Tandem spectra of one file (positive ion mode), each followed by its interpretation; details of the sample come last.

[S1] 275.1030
**++++ (>50%)** 130.0501 [C5H8NO3+] 229.0975 [C13H13N2O2+]
**+++ (15-50%)** 112.0397 [C5H6NO2+] 211.1232 257.0907
**++ (4-15%)** 69.0341 [C4H5O+] 84.0449 [C4H6NO+] 86.0607 [C4H8NO+] 116.0499 [C8H6N+] 162.0546 [C9H8NO2+] 172.0393 [C10H6NO2+] 190.0502 [C10H8NO3+] 197.0706 [C12H9N2O+] 201.0663 [C11H9N2O2+] 218.1756 219.0764 [C11H11N2O3+]
What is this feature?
Ion C14H15N2O4+, likely [M+H]+ of C14H14N2O4; structure open. (p = 0.97). Observed at 2.8 min.

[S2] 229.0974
**++++ (>50%)** 183.0918 [C12H11N2+] 229.0975 [precursor]
**+++ (15-50%)** 130.0501 181.0975
**++ (4-15%)** 69.0342 [C4H5O+] 70.0658 [C4H8N+] 84.0449 [C4H6NO+] 146.0601 [C9H8NO+] 184.0770 [C12H10NO+] 188.0708 [C11H10NO2+] 201.0654 [C11H9N2O2+] 201.1024 [C12H13N2O+] 212.0713 [C13H10NO2+]
What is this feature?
Ion formula C13H13N2O2+; adduct and structure open. (p = 1.00). Observed at 2.8 min.

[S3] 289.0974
**++++ (>50%)** 261.1024 [C17H13N2O+] 289.0978 [precursor]
**+++ (15-50%)** 243.0917 [C17H11N2+]
**++ (4-15%)** 91.0546 [C7H7+] 144.0811 219.1378
What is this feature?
Ion C18H13N2O2+, likely [M+H]+ of C18H12N2O2; structure open. (p = 0.97). Observed at 2.8 min.
Ranked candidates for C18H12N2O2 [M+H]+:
1-phenyl-9H-pyrido[3,4-b]indole-3-carboxylic acid, O=C(O)c1cc2c([nH]c3ccccc32)c(-c2ccccc2)n1, p=0.51
none of these, p=0.49

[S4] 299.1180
**++++ (>50%)** 130.0653 [C9H8N+] 299.1177 [precursor]
**+++ (15-50%)** 154.0652 [C11H8N+] 271.1230 [C19H15N2+]
**++ (4-15%)** 143.0730 [C10H9N+•] 182.0602 [C12H8NO+] 256.0996
**+ (<4%)** 270.1153
Identity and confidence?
Best ion formula, uncertain: C20H15N2O+. (p = 0.75). Observed at 2.9 min.

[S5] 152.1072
**++++ (>50%)** 96.0449 [C5H6NO+] 152.1070 [precursor]
**++ (4-15%)** 109.0527 110.0604 [C6H8NO+] 123.0681 [C7H9NO+•]
Which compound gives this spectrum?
Ion formula C9H14NO+; adduct and structure open. (p = 1.00). Observed at 2.9 min.

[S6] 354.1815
**++++ (>50%)** 223.0868 [C14H11N2O+] 308.1761 [C19H22N3O+] 354.1818 [precursor]
**+++ (15-50%)** 74.0973 [C4H12N+] 130.0656 [C9H8N+] 170.0968 [C12H12N+] 195.0918 [C13H11N2+]
**++ (4-15%)** 72.0812 [C4H10N+] 86.0967 [C5H12N+] 167.1175 [C9H15N2O+] 168.0806 [C12H10N+] 191.1191 [C11H15N2O+] 195.1117 211.1447 [C11H19N2O2+] 213.1024 [C13H13N2O+] 222.1727 251.1049 [C15H13N3O+•]
What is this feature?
Ion formula C20H24N3O3+; adduct and structure open. Likely class: Carboxylic acids and derivatives. (p = 0.99). Observed at 2.9 min.

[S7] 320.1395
**++++ (>50%)** 173.0710 [C10H9N2O+]
**+++ (15-50%)** 275.1172 320.1416 [precursor]
**++ (4-15%)** 120.0810 [C8H10N+] 132.0445 [C8H6NO+] 143.0726 [C10H9N+•] 146.0598 [C9H8NO+] 159.0914 [C10H11N2+] 228.0758 229.0842 258.0902 292.1449 [C18H18N3O+] 302.0968 303.3167
Best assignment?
Ion formula C19H18N3O2+; adduct and structure open. (p = 0.94). Observed at 3.0 min.

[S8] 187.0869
**++++ (>50%)** 144.0809 [C10H10N+] 170.0602 [C11H8NO+] 187.0868 [precursor]
**+++ (15-50%)** 159.0919 [C10H11N2+]
**++ (4-15%)** 132.0810 [C9H10N+] 142.0651 [C10H8N+] 172.0997
What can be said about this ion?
Ion C11H11N2O+, likely [M+H]+ of C11H10N2O; structure open. (p = 0.96). Observed at 2.8 min.
Ranked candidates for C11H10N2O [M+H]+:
3,9-dihydro-2H-pyrido[3,4-b]indol-1-ol, OC1=c2[nH]c3ccccc3c2=CCN1, p=0.14
1,2,4,9-tetrahydropyrido[3,4-b]indol-3-one, O=C1Cc2c([nH]c3ccccc23)CN1, p=0.03
none of these, p=0.83

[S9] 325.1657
**++++ (>50%)** 163.1230 [C10H15N2+] 325.1660 [precursor]
**+++ (15-50%)** 146.0237
**++ (4-15%)** 123.0918 [C7H11N2+] 139.0867 [C7H11N2O+]
Which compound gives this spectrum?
Ion formula C18H21N4O2+; adduct and structure open. (p = 1.00). Observed at 2.9 min.

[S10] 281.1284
**++++ (>50%)** 144.0446 [C9H6NO+]
**+++ (15-50%)** 121.0651 [C8H9O+] 281.1288 [precursor]
**++ (4-15%)** 105.0339 [C7H5O+] 118.0656 [C8H8N+] 121.0283 [C7H5O2+] 159.0918 [C10H11N2+] 218.1324 235.0869 [C15H11N2O+]
Annotation?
Ion C17H17N2O2+, likely [M+H]+ of C17H16N2O2; structure open. Likely class: Indoles and derivatives. (p = 0.99). Observed at 2.9 min.
Ranked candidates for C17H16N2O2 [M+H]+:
N-[2-(4-hydroxyphenyl)ethyl]-1H-indole-2-carboxamide, O=C(NCCc1ccc(O)cc1)c1cc2ccccc2[nH]1, p=0.42
N-[2-(4-hydroxyphenyl)ethyl]-1H-indole-3-carboxamide, O=C(NCCc1ccc(O)cc1)c1c[nH]c2ccccc12, p=0.04
none of these, p=0.54

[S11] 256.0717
**++++ (>50%)** 228.0768 [C12H10N3O2+] 229.0608 [C12H9N2O3+] 256.0717 [precursor]
**++ (4-15%)** 182.0712 [C11H8N3+] 183.0554 [C11H7N2O+] 210.0661 [C12H8N3O+]
Which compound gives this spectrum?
Ion C13H10N3O3+, likely [M+H]+ of C13H9N3O3; structure open. (p = 0.97). Observed at 2.9 min.
Ranked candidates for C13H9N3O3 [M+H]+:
1-carbamoyl-9H-pyrido[3,4-b]indole-3-carboxylic acid, NC(=O)c1nc(C(=O)O)cc2c1[nH]c1ccccc12, p=0.48
none of these, p=0.52

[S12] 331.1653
**++++ (>50%)** 285.1597 [C17H21N2O2+] 331.1658 [precursor]
**+++ (15-50%)** 217.0972 [C12H13N2O2+]
**++ (4-15%)** 69.0706 [C5H9+] 145.0648 [C10H9O+] 147.0807 [C10H11O+] 172.0756 [C11H10NO+] 176.0163 200.0711 [C12H10NO2+] 228.0893 [C13H12N2O2+•] 229.0979 [C13H13N2O2+] 257.1645 [C16H21N2O+] 267.1486
What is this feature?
Ion formula C18H23N2O4+; adduct and structure open. Likely class: Carboxylic acids and derivatives. (p = 1.00). Observed at 2.6 min.

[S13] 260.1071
**++++ (>50%)** 260.1068 [precursor]
**+++ (15-50%)** 232.1120 [C17H14N+]
**++ (4-15%)** 130.0652 [C9H8N+] 143.0730 [C10H9N+•]
**+ (<4%)** 115.0545 [C9H7+] 154.0652 [C11H8N+] 182.0600 [C12H8NO+] 217.0885 230.0963 [C17H12N+] 231.1042 242.0964 [C18H12N+] 243.1039
Which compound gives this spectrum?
Ion C18H14NO+, likely [M+H]+ of C18H13NO; structure open. (p = 0.95). Observed at 3.0 min.

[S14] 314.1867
**++++ (>50%)** 185.1075 [C12H13N2+] 314.1863 [precursor]
**+++ (15-50%)** 57.0706 [C4H9+] 169.0763 [C11H9N2+] 202.1342 [C12H16N3+]
**++ (4-15%)** 212.1189 [C13H14N3+] 218.8686 296.1184
**+ (<4%)** 85.0652 [C5H9O+] 91.0548 [C7H7+] 120.0810 [C8H10N+] 144.0441 [C9H6NO+] 221.8895 286.1343 286.1923 [C17H24N3O+]
Which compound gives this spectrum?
Ion formula C18H24N3O2+; adduct and structure open. (p = 0.99). Observed at 2.8 min.

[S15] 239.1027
**++++ (>50%)** 72.0814 [C4H10N+] 193.0973 [C10H13N2O2+]
**+++ (15-50%)** 140.0344 [C6H6NO3+]
**++ (4-15%)** 94.0291 [C5H4NO+] 112.0394 [C5H6NO2+] 175.0868 [C10H11N2O+]
What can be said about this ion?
Ion C11H15N2O4+, likely [M+H]+ of C11H14N2O4; structure open. (p = 1.00). Observed at 3.0 min.
Ranked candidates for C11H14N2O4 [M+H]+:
CC(C)C(NC(=O)c1cccc(=O)[nH]1)C(=O)O, p=0.08
CC(C)C(NC(=O)c1ccc[nH]c1=O)C(=O)O, p=0.05
none of these, p=0.87

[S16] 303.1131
**++++ (>50%)** 257.1074 [C18H13N2+] 275.1179 [C18H15N2O+] 303.1129 [precursor]
**++ (4-15%)** 230.0966 [C17H12N+] 242.0841
Which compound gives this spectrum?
Ion C19H15N2O2+, likely [M+H]+ of C19H14N2O2; structure open. Likely class: Harmala alkaloids. (p = 1.00). Observed at 2.8 min.
Ranked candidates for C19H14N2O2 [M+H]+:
1-(2-methylphenyl)-9H-pyrido[3,4-b]indole-3-carboxylic acid, Cc1ccccc1-c1nc(C(=O)O)cc2c1[nH]c1ccccc12, p=0.34
1-(3-methylphenyl)-9H-pyrido[3,4-b]indole-3-carboxylic acid, Cc1cccc(-c2nc(C(=O)O)cc3c2[nH]c2ccccc23)c1, p=0.18
1-(4-methylphenyl)-9H-pyrido[3,4-b]indole-3-carboxylic acid, Cc1ccc(-c2nc(C(=O)O)cc3c2[nH]c2ccccc23)cc1, p=0.15
1-benzyl-9H-pyrido[3,4-b]indole-3-carboxylic acid, O=C(O)c1cc2c([nH]c3ccccc32)c(Cc2ccccc2)n1, p=0.05
6-methyl-4-phenyl-9H-pyrido[3,4-b]indole-3-carboxylic acid, Cc1ccc2[nH]c3cnc(C(=O)O)c(-c4ccccc4)c3c2c1, p=0.03
none of these, p=0.25

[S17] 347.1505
**++++ (>50%)** 185.1075 [C12H13N2+] 347.1500 [precursor]
**+++ (15-50%)** 329.1383
**++ (4-15%)** 219.0926 [C15H11N2+]
What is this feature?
Best ion formula, uncertain: C20H19N4O2+. (p = 0.78). Observed at 2.7 min.

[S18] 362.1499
**++++ (>50%)** 144.0809 [C10H10N+]
**+++ (15-50%)** 130.0652 [C9H8N+] 146.0599 [C9H8NO+] 156.0807 [C11H10N+] 157.0887 [C11H11N+•] 289.1331 [C19H17N2O+]
**++ (4-15%)** 65.8863 74.0970 121.0651 [C8H9O+] 132.0439 [C8H6NO+] 158.0597 [C10H8NO+] 188.0707 [C11H10NO2+] 196.0734 304.3523 345.1242 [C21H17N2O3+] 360.3670 362.1482 [precursor]
What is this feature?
Ion C21H20N3O3+, likely [M+H]+ of C21H19N3O3; structure open. (p = 0.99). Observed at 2.8 min.
Ranked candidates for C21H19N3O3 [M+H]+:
Indole-3-acetyl-L-tryptophan, O=C(Cc1c[nH]c2ccccc12)NC(Cc1c[nH]c2ccccc12)C(=O)O, p=0.12
O=C(O)C1Cc2c([nH]c3ccccc23)C(Cc2c[nH]c3ccc(O)cc23)N1 (in silico), p=0.08
O=C(O)C1Cc2c([nH]c3ccccc23)C(Cc2c(O)[nH]c3ccccc23)N1 (in silico), p=0.03
none of these, p=0.77

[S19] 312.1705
**++++ (>50%)** 312.1706 [precursor]
**++ (4-15%)** 137.1074 [C8H13N2+] 170.0964 [C12H12N+] 204.0894 [C11H12N2O2+•] 213.1387 [C14H17N2+] 221.1160 [C11H15N3O2+•] 239.1544 [C16H19N2+] 241.1333 [C15H17N2O+] 267.1492 [C17H19N2O+] 284.1755 [C17H22N3O+]
**+ (<4%)** 70.0657 [C4H8N+] 113.0712 [C5H9N2O+] 163.0394 176.0946 [C10H12N2O+•] 211.1231 [C14H15N2+] 220.1077 [C11H14N3O2+] 229.1339 [C14H17N2O+] 243.1125 [C14H15N2O2+]
Which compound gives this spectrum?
Ion formula C18H22N3O2+; adduct and structure open. (p = 0.98). Observed at 3.0 min.

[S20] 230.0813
**++++ (>50%)** 156.0809 [C11H10N+] 184.0757 [C12H10NO+]
**+++ (15-50%)** 212.0706 [C13H10NO2+]
**++ (4-15%)** 129.0700 [C10H9+]
Which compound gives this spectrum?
C13H12NO3+ fits the precursor and fragments; [M+H]+ of C13H11NO3. Structure not assigned. Observed at 2.7 min.

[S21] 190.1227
**++++ (>50%)** 190.1227 [precursor]
**+++ (15-50%)** 56.0502 [C3H6N+]
**++ (4-15%)** 91.0547 [C7H7+] 99.0685 145.1014 [C11H13+]
**+ (<4%)** 67.0547 [C5H7+] 70.0658 [C4H8N+] 98.0604 [C5H8NO+] 105.0703 [C8H9+] 129.0703 [C10H9+] 130.0648 [C9H8N+] 138.9858 147.0806 [C10H11O+] 162.1282 [C11H16N+] 166.9812 167.0556 172.1115 [C12H14N+] 173.0962 [C12H13O+]
What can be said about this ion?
Ion formula C12H16NO+; adduct and structure open. (p = 0.99). Observed at 2.9 min.

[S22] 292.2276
**++++ (>50%)** 292.2274 [precursor]
**+++ (15-50%)** 74.0970 [C4H12N+] 274.2165 [C18H28NO+]
**+ (<4%)** 120.0812 [C8H10N+] 163.1355 246.2221 [C17H28N+] 274.1829 275.0795 275.1384
What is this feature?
Ion formula C18H30NO2+; adduct and structure open. (p = 0.99). Observed at 3.0 min.

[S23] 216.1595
**++++ (>50%)** 72.0814 [C4H10N+]
**+++ (15-50%)** 71.0862 [C5H11+] 118.0865 [C5H12NO2+]
**++ (4-15%)** 99.0809 [C6H11O+] 151.9375 188.1262
Annotation?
Ion C11H22NO3+, likely [M+H]+ of C11H21NO3; structure open. Likely class: Carboxylic acids and derivatives. (p = 0.99). Observed at 3.0 min.

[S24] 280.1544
**++++ (>50%)** 136.0757 [C8H10NO+ tyrosine immonium] 165.0548 [C9H9O3+ (piece *C(Cc1ccc(O)cc1)C(=O)O)]
**+++ (15-50%)** 150.1154 182.0812 [C9H12NO3+]
**++ (4-15%)** 71.0861 [C5H11+ (piece *CCCCC)] 99.0807 [C6H11O+] 119.0489 [C8H7O+] 123.0442 [C7H7O2+] 147.0439 [C9H7O2+] 149.1073 252.0764
What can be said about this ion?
[M+H]+ of C15H21NO4; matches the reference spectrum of CCCCCC(=O)NC(Cc1ccc(O)cc1)C(=O)O. Observed at 2.7 min.

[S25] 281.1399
**++++ (>50%)** 223.0866 [C14H11N2O+] 238.1339 [C15H16N3+] 264.1134 [C16H14N3O+]
**+++ (15-50%)** 120.0809 [C8H10N+] 195.0919 [C13H11N2+] 236.1173 281.1378 [precursor]
**++ (4-15%)** 58.9451 70.0659 [C4H8N+] 121.0649 [C8H9O+] 121.0846 137.9714 139.0865 [C7H11N2O+] 144.0444 [C9H6NO+] 155.9626 220.2126 220.2372 266.9980
What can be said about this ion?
Ion C16H17N4O+, likely [M+H]+ of C16H16N4O; structure open. (p = 0.86). Observed at 3.0 min.

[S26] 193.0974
**++++ (>50%)** 193.0971 [precursor]
**+++ (15-50%)** 165.1022 [C9H13N2O+]
**++ (4-15%)** 114.0552 [C5H8NO2+] 137.1073 [C8H13N2+]
**+ (<4%)** 68.0501 [C4H6N+]
What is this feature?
Ion formula C10H13N2O2+; adduct and structure open. (p = 0.99). Observed at 3.0 min.
Ranked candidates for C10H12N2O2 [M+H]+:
O=C1C2CCCN2C(=O)C2=CCCN12 (in silico), p=0.11
none of these, p=0.89

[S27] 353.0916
**++++ (>50%)** 353.0916 [precursor]
**+++ (15-50%)** 108.0448 [C6H6NO+] 134.0602 [C8H8NO+] 154.0611 [C6H8N3O2+] 155.0691 [C6H9N3O2+•] 156.0769 [C6H10N3O2+] 198.0220 [C8H8NO3S+] 287.1142 [C14H15N4O3+]
**++ (4-15%)** 65.0392 [C5H5+] 93.0340 [C6H5O+] 107.0857 162.0668 [C8H8N3O+] 165.1030 193.0969 218.0236 [C6H8N3O4S+] 236.0812 257.1035 [C13H13N4O2+]
**+ (<4%)** 166.1052
Identity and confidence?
Tentative: N4-Acetylsulfadimethoxine (C14H16N4O5S, [M+H]+), COc1cc(OC)nc(NS(=O)(=O)c2ccc(NC(C)=O)cc2)n1, or a close isomer. Observed at 2.7 min.

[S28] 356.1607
**++++ (>50%)** 83.0497 [C5H7O+] 120.0810 [C8H10N+] 310.1553 [C18H20N3O2+] 356.1612 [precursor]
**+++ (15-50%)** 74.0970 [C4H12N+] 86.0606 [C4H8NO+] 94.0288 [C5H4NO+] 116.0708 [C5H10NO2+] 168.1014 [C9H14NO2+] 213.1022 [C13H13N2O+] 220.7525 229.0975 [C13H13N2O2+] 257.0913 300.1497 338.1501 [C19H20N3O3+]
**++ (4-15%)** 70.0656 [C4H8N+] 243.1124 [C14H15N2O2+] 309.9000
Identity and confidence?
Ion formula C19H22N3O4+; adduct and structure open. (p = 0.98). Observed at 2.8 min.

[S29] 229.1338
**++++ (>50%)** 130.0653 [C9H8N+]
**+++ (15-50%)** 229.1337 [precursor]
**++ (4-15%)** 100.0762 [C5H10NO+] 212.1071 [C14H14NO+]
Identity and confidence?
Ion formula C14H17N2O+; adduct and structure open. Likely class: Indoles and derivatives. (p = 1.00). Observed at 2.9 min.

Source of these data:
Species: Bacillus subtilis
Treatment: sulfadimethoxine
Dataset: ChemProp2-Xenobiotic Metabolism
Repository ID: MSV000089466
